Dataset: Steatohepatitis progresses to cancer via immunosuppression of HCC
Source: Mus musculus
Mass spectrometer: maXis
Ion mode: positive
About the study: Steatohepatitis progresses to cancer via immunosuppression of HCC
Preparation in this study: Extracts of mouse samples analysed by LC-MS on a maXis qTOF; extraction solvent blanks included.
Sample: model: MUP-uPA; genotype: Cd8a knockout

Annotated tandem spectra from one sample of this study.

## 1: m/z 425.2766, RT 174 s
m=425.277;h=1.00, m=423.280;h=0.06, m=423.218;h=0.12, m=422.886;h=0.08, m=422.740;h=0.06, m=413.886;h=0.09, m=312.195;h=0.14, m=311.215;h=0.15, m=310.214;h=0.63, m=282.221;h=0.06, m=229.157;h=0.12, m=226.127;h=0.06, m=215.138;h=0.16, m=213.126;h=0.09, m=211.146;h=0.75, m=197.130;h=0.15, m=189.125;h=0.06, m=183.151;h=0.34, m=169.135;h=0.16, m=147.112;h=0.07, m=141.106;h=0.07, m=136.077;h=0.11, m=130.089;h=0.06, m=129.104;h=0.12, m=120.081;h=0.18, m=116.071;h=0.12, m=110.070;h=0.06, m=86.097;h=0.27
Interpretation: Ion C21H37N4O5+, likely [M+H]+ of C21H36N4O5; structure open.
Structure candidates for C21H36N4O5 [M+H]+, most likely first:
  CC(C)CC(N)C(=O)N1CCCC1C(=O)NC(C(=O)N1CCCC1C(=O)O)C(C)C (in silico) (0.07)
  CCC(C)C(N)C(=O)N1CCCC1C(=O)NC(C(=O)N1CCCC1C(=O)O)C(C)C (in silico) (0.05)
  not listed (0.88)
Annotated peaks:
  m/z 425.277 C21H37N4O5+ (precursor)
  m/z 312.195 C15H26N3O4+
  m/z 310.214 C16H28N3O3+
  m/z 282.221 C15H28N3O2+
  m/z 229.157 C11H21N2O3+
  m/z 213.126 C10H17N2O3+
  m/z 211.146 C11H19N2O2+
  m/z 197.130 C10H17N2O2+
  m/z 189.125 C8H17N2O3+
  m/z 183.151 C10H19N2O+
  m/z 169.135 C9H17N2O+
  m/z 136.077 C8H10NO+
  m/z 130.089 C6H12NO2+
  m/z 129.104 C6H13N2O+
  m/z 120.081 C8H10N+
  m/z 116.071 C5H10NO2+
  m/z 86.097 C5H12N+

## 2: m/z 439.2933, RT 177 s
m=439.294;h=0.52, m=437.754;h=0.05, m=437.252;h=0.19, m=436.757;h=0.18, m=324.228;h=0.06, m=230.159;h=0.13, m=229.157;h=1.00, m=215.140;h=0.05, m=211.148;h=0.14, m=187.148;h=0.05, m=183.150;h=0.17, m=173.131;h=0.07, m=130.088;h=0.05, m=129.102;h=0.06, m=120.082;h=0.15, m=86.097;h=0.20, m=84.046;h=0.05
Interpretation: Ion C22H39N4O5+, likely [M+H]+ of C22H38N4O5; structure open.
Annotated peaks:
  m/z 439.294 C22H39N4O5+ (precursor)
  m/z 324.228 C17H30N3O3+
  m/z 229.157 C11H21N2O3+
  m/z 215.140 C10H19N2O3+
  m/z 211.148 C16H19+
  m/z 187.148 C14H19+
  m/z 183.150 C10H19N2O+
  m/z 173.131 C8H17N2O2+
  m/z 130.088 C6H12NO2+
  m/z 129.102 C6H13N2O+
  m/z 120.082 C8H10N+
  m/z 86.097 C5H12N+
  m/z 84.046 C4H6NO+

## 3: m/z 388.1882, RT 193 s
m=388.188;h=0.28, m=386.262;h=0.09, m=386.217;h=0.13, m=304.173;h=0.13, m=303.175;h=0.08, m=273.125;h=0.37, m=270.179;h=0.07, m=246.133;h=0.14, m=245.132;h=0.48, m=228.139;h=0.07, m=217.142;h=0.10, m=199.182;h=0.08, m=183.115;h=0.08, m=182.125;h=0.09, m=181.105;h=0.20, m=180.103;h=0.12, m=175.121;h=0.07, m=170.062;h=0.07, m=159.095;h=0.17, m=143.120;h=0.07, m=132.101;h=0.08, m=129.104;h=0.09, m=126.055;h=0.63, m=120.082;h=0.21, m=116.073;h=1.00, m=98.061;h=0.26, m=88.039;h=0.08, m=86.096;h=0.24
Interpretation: Ion C20H26N3O5+, likely [M+H]+ of C20H25N3O5; structure open. Class: Carboxylic acids and derivatives.
Structure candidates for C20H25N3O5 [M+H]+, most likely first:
  O=CN1CCCC1C(=O)NC(Cc1ccccc1)C(=O)N1CCCC1C(=O)O (in silico) (0.20)
  not listed (0.80)
Annotated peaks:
  m/z 388.188 C20H26N3O5+ (precursor)
  m/z 303.175 C17H23N2O3+ (loss of C3H3NO2)
  m/z 273.125 C15H17N2O3+
  m/z 228.139 C15H18NO+
  m/z 183.115 C9H15N2O2+
  m/z 180.103 C10H14NO2+
  m/z 170.062 C11H8NO+
  m/z 143.120 C7H15N2O+
  m/z 129.104 C6H13N2O+
  m/z 126.055 C6H8NO2+
  m/z 120.082 C8H10N+
  m/z 116.073 C5H10NO2+
  m/z 98.061 C5H8NO+
  m/z 88.039 C3H6NO2+
  m/z 86.096 C5H12N+

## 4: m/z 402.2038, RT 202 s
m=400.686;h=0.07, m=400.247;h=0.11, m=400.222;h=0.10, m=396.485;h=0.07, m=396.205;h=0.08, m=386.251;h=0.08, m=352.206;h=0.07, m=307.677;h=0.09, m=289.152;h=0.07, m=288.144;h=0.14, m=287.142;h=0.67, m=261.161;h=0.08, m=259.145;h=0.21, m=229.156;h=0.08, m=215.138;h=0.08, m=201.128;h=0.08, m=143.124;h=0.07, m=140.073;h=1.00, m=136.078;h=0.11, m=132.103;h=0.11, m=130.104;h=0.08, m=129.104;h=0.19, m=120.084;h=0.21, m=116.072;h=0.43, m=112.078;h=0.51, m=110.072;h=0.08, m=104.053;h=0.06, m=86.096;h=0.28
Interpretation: Ion C21H28N3O5+, likely [M+H]+ of C21H27N3O5; structure open.
Structure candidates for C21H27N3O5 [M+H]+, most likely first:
  CC(=O)N1CCCC1C(=O)NC(Cc1ccccc1)C(=O)N1CCCC1C(=O)O (in silico) (0.23)
  not listed (0.77)
Annotated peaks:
  m/z 287.142 C16H19N2O3+
  m/z 261.161 C15H21N2O2+
  m/z 259.145 C15H19N2O2+
  m/z 229.156 C11H21N2O3+
  m/z 201.128 C14H17O+
  m/z 140.073 C7H10NO2+
  m/z 136.078 C8H10NO+
  m/z 132.103 C6H14NO2+
  m/z 129.104 C6H13N2O+
  m/z 116.072 C5H10NO2+
  m/z 110.072 C5H8N3+
  m/z 86.096 C5H12N+

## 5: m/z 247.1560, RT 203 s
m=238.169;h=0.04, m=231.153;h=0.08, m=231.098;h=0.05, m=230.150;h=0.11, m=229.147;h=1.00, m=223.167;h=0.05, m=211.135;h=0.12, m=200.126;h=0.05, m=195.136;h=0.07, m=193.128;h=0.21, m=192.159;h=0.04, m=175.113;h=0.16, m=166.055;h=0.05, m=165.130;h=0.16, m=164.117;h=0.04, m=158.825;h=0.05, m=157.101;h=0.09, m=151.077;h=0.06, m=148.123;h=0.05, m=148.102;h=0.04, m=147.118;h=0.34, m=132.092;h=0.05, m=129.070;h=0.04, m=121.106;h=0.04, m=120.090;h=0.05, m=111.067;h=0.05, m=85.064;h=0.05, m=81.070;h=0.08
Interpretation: Ion C12H23O5+, likely [M+H]+ of C12H22O5; structure open.
Structure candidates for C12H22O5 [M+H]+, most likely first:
  3-hydroxydodecanedioic acid, O=C(O)CCCCCCCCC(O)CC(=O)O (0.30)
  6-hydroxydodecanedioic acid, O=C(O)CCCCCC(O)CCCCC(=O)O (0.05)
  5-hydroxydodecanedioic acid, O=C(O)CCCCCCC(O)CCCC(=O)O (0.05)
  4-hydroxydodecanedioic acid, O=C(O)CCCCCCCC(O)CCC(=O)O (in silico) (0.05)
  not listed (0.55)
Annotated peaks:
  m/z 229.147 C12H21O4+ (loss of H2O)
  m/z 211.135 C12H19O3+ (loss of 2 H2O)
  m/z 175.113 C12H15O+ (loss of H8O4)
  m/z 165.130 C11H17O+ (loss of CH6O4)
  m/z 151.077 C9H11O2+ (loss of C3H12O3)
  m/z 147.118 C11H15+
  m/z 129.070 C10H9+
  m/z 85.064 C5H9O+
  m/z 81.070 C6H9+

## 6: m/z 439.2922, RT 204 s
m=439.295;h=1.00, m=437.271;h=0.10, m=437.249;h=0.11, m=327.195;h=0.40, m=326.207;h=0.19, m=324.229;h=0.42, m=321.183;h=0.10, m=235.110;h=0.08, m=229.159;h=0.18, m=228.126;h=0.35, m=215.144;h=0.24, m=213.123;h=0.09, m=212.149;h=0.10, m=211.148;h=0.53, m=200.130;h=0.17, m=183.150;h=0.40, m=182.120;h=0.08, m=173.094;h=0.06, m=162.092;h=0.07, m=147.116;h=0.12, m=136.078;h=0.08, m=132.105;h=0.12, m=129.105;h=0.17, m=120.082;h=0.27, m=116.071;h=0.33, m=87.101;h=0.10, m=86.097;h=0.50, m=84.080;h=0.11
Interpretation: Ion C22H39N4O5+, likely [M+H]+ of C22H38N4O5; structure open.
Structure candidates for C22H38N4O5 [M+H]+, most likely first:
  CCC(C)C(N)C(=O)N1CCCC1C(=O)NC(CC(C)C)C(=O)N1CCCC1C(=O)O (in silico) (0.05)
  CC(C)CC(N)C(=O)N1CCCC1C(=O)NC(CC(C)C)C(=O)N1CCCC1C(=O)O (in silico) (0.04)
  CCC(C)C(NC(=O)C1CCCN1C(=O)C(N)CC(C)C)C(=O)N1CCCC1C(=O)O (in silico) (0.03)
  not listed (0.88)
Annotated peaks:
  m/z 439.295 C22H39N4O5+ (precursor)
  m/z 326.207 C16H28N3O4+
  m/z 324.229 C17H30N3O3+
  m/z 321.183 C17H25N2O4+
  m/z 235.110 C12H15N2O3+
  m/z 228.126 C11H18NO4+
  m/z 215.144 C15H19O+
  m/z 213.123 C10H17N2O3+
  m/z 211.148 C16H19+
  m/z 200.130 C10H18NO3+
  m/z 183.150 C10H19N2O+
  m/z 182.120 C10H16NO2+
  m/z 173.094 C7H13N2O3+
  m/z 162.092 C10H12NO+
  m/z 136.078 C8H10NO+
  m/z 120.082 C8H10N+
  m/z 116.071 C5H10NO2+
  m/z 86.097 C5H12N+
  m/z 84.080 C5H10N+

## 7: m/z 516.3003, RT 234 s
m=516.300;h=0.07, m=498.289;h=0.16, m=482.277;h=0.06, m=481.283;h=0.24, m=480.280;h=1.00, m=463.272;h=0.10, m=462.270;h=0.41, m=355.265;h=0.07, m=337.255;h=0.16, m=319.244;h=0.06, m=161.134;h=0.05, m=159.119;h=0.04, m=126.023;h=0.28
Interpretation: Putatively taurohyocholic acid (C26H45NO7S, [M+H]+): CC(CCC(=O)NCCS(=O)(=O)O)C1CCC2C3C(O)C(O)C4CC(O)CCC4(C)C3CCC12C The isomer Taurocholic acid (CC(CCC(=O)NCCS(=O)(=O)O)C1CCC2C3C(O)CC4CC(O)CCC4(C)C3CC(O)C12C) fits about as well. Class: Lipids and lipid-like molecules > Steroids and steroid derivatives.
Annotated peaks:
  m/z 498.289 C26H44NO6S+ (loss of H2O)
  m/z 480.280 C26H42NO5S+ (loss of 2 H2O)
  m/z 462.270 C26H40NO4S+ (loss of 3 H2O)
  m/z 355.265 C24H35O2+
  m/z 337.255 C24H33O+
  m/z 319.244 C24H31+
  m/z 126.023 C2H8NO3S+

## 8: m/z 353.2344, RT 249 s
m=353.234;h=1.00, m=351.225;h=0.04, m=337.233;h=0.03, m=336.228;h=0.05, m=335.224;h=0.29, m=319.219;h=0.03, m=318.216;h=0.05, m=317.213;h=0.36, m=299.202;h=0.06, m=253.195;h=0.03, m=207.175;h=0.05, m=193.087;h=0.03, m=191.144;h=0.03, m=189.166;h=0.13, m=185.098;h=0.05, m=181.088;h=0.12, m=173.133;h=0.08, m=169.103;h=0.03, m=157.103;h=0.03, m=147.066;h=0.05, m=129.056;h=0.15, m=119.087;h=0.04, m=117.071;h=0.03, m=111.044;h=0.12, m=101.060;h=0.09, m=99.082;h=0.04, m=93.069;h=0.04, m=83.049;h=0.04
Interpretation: Ion formula C20H33O5+; adduct and structure open.
Annotated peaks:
  m/z 353.234 C20H33O5+ (precursor)
  m/z 335.224 C20H31O4+ (loss of H2O)
  m/z 317.213 C20H29O3+ (loss of 2 H2O)
  m/z 299.202 C20H27O2+ (loss of 3 H2O)
  m/z 253.195 C19H25+
  m/z 207.175 C14H23O+
  m/z 193.087 C11H13O3+
  m/z 191.144 C13H19O+
  m/z 189.166 C14H21+
  m/z 185.098 C13H13O+
  m/z 181.088 C10H13O3+
  m/z 173.133 C13H17+
  m/z 169.103 C13H13+
  m/z 157.103 C12H13+
  m/z 147.066 C6H11O4+
  m/z 129.056 C6H9O3+
  m/z 119.087 C9H11+
  m/z 117.071 C9H9+
  m/z 111.044 C6H7O2+
  m/z 101.060 C5H9O2+
  m/z 99.082 C6H11O+
  m/z 93.069 C7H9+
  m/z 83.049 C5H7O+

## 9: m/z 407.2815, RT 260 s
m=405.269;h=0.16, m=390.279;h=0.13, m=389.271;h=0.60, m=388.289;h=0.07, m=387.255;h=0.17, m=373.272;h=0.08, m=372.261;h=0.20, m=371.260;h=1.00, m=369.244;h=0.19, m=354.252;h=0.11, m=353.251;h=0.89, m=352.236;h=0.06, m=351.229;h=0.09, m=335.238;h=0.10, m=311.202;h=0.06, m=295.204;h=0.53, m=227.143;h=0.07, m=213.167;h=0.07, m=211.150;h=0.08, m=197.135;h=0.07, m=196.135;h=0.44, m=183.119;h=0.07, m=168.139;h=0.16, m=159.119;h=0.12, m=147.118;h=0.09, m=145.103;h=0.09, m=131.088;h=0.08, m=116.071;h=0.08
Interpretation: Ion formula C24H39O5+; adduct and structure open.
Annotated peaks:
  m/z 389.271 C24H37O4+ (loss of H2O)
  m/z 371.260 C24H35O3+ (loss of 2 H2O)
  m/z 353.251 C24H33O2+ (loss of 3 H2O)
  m/z 335.238 C24H31O+ (loss of H8O4)
  m/z 311.202 C21H27O2+ (loss of C3H12O3)
  m/z 213.167 C16H21+
  m/z 211.150 C16H19+
  m/z 197.135 C15H17+
  m/z 183.119 C14H15+
  m/z 159.119 C12H15+
  m/z 147.118 C11H15+
  m/z 145.103 C11H13+

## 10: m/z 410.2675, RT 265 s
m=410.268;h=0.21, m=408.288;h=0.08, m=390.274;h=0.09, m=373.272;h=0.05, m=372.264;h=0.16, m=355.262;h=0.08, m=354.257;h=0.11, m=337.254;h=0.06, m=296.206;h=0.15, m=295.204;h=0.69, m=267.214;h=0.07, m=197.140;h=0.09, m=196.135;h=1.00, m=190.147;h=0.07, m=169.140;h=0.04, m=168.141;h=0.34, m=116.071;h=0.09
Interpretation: Ion C21H36N3O5+, likely [M+H]+ of C21H35N3O5; structure open. Class: Carboxylic acids and derivatives.
Annotated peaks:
  m/z 410.268 C21H36N3O5+ (precursor)
  m/z 355.262 C19H35N2O4+ (loss of C2HNO)
  m/z 337.254 C19H33N2O3+ (loss of C2H3NO2)
  m/z 295.204 C16H27N2O3+
  m/z 267.214 C20H27+
  m/z 196.135 C11H18NO2+
  m/z 190.147 C9H20NO3+
  m/z 168.141 C10H18NO+
  m/z 116.071 C5H10NO2+

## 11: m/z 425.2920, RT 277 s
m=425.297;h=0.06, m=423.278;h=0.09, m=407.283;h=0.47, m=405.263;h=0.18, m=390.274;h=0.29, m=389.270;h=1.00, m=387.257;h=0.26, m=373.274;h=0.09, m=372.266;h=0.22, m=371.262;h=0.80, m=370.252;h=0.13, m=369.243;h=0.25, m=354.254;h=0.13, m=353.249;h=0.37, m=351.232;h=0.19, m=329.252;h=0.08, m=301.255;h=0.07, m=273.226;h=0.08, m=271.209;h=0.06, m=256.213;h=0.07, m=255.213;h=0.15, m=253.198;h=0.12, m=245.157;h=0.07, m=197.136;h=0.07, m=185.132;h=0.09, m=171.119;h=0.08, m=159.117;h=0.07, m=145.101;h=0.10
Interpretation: Ion C24H41O6+, likely [M+H]+ of C24H40O6; structure open. Class: Steroids and steroid derivatives.
Annotated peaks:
  m/z 425.297 C24H41O6+ (precursor)
  m/z 407.283 C24H39O5+ (loss of H2O)
  m/z 389.270 C24H37O4+ (loss of 2 H2O)
  m/z 371.262 C24H35O3+ (loss of 3 H2O)
  m/z 353.249 C24H33O2+ (loss of H8O4)
  m/z 329.252 C22H33O2+ (loss of C2H8O4)
  m/z 301.255 C21H33O+
  m/z 273.226 C19H29O+
  m/z 197.136 C15H17+
  m/z 185.132 C14H17+
  m/z 171.119 C13H15+
  m/z 159.117 C12H15+

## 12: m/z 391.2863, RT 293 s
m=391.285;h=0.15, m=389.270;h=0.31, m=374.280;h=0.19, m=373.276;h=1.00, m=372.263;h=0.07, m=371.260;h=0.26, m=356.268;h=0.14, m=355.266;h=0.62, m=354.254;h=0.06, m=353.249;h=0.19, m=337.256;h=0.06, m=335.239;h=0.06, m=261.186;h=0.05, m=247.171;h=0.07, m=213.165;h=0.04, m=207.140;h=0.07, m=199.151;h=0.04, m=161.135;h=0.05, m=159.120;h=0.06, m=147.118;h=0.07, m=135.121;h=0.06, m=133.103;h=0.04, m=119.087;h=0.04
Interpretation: Ion formula C24H39O4+; adduct and structure open. Class: Steroids and steroid derivatives.
Annotated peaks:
  m/z 391.285 C24H39O4+ (precursor)
  m/z 373.276 C24H37O3+ (loss of H2O)
  m/z 355.266 C24H35O2+ (loss of 2 H2O)
  m/z 337.256 C24H33O+ (loss of 3 H2O)
  m/z 261.186 C17H25O2+
  m/z 247.171 C16H23O2+
  m/z 213.165 C16H21+
  m/z 207.140 C13H19O2+
  m/z 199.151 C15H19+
  m/z 161.135 C12H17+
  m/z 147.118 C11H15+
  m/z 133.103 C10H13+
  m/z 119.087 C9H11+
